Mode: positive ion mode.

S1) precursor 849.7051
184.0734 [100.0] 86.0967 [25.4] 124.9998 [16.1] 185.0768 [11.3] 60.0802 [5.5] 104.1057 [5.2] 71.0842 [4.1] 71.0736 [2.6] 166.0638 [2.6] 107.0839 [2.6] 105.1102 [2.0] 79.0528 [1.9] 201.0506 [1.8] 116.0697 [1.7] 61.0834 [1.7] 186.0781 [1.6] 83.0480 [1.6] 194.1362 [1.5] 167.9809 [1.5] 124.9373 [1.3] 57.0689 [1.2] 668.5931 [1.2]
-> Ion formula C47H98N2O8P+; adduct and structure open. Likely class: Glycerophospholipids. Estimated probability 0.98. tR 14.5 min.

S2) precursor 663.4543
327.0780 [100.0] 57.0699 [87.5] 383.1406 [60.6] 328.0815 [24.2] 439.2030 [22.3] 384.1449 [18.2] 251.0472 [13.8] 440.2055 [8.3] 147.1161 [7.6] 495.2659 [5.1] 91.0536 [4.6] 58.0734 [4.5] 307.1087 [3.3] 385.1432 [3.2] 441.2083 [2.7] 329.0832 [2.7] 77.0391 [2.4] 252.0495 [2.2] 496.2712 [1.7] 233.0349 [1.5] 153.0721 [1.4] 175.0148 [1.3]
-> Assigned ions: 439.2030 C26H32O4P+, 383.1406 C22H24O4P+, 327.0780 C18H16O4P+, 57.0699 C4H9+. Likely formula C42H63O4P ([M+H]+, ion C42H64O4P+). Likely class: Organic phosphoric acids and derivatives. Estimated probability 0.97. tR 12.0 min.
Ranked candidates for C42H63O4P [M+H]+: 0.47 Tris(2,4-di-tert-butylphenyl)phosphate, CC(C)(C)c1ccc(OP(=O)(Oc2ccc(C(C)(C)C)cc2C(C)(C)C)Oc2ccc(C(C)(C)C)cc2C(C)(C)C)c(C(C)(C)C)c1; 0.05 tris[2-(2,4,4-trimethylpentan-2-yl)phenyl] phosphate, CC(C)(C)CC(C)(C)c1ccccc1OP(=O)(Oc1ccccc1C(C)(C)CC(C)(C)C)Oc1ccccc1C(C)(C)CC(C)(C)C; 0.48 something else

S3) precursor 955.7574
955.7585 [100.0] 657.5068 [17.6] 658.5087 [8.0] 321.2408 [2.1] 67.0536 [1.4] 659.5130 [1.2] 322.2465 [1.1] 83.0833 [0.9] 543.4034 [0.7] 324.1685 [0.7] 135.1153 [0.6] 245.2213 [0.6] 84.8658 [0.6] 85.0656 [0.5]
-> Likely formula C57H104O9 ([M+Na]+, ion C57H104NaO9+). Likely class: Glycerolipids. Estimated probability 0.96. tR 12.5 min.

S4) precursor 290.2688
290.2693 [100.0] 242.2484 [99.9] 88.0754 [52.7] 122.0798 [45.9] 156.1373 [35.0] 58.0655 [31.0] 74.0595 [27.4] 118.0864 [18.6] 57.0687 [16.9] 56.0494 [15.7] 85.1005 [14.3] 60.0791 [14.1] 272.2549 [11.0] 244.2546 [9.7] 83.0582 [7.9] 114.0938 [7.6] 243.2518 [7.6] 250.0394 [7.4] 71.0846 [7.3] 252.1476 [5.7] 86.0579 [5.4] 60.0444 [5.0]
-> Fragment formulas: 242.2484 C15H32NO+, 88.0754 C4H10NO+. Ion formula C16H36NO3+; adduct and structure open. Estimated probability 0.91. tR 14.2 min.

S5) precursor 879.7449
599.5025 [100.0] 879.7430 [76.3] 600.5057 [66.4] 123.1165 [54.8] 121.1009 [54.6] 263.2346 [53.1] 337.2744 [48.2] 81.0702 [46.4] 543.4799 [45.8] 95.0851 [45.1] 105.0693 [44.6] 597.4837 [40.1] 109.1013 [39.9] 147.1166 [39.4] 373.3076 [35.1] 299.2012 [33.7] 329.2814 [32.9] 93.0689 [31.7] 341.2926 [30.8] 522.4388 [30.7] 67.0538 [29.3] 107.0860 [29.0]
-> Ion formula probably C57H99O6+. tR 12.5 min.

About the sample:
Organism or sample type: Tunicata
Acquired on: 6545 Q-TOF LC/MS
Preparation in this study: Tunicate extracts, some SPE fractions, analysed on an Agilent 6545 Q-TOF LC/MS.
Material: tunicate
Method: Agilent 6545 Q-TOF LC/MS
Project: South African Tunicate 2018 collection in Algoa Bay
Keywords: tunicate, Didemnum, lissoclinum, Proteobacteria, Natural Product, South African
Accession: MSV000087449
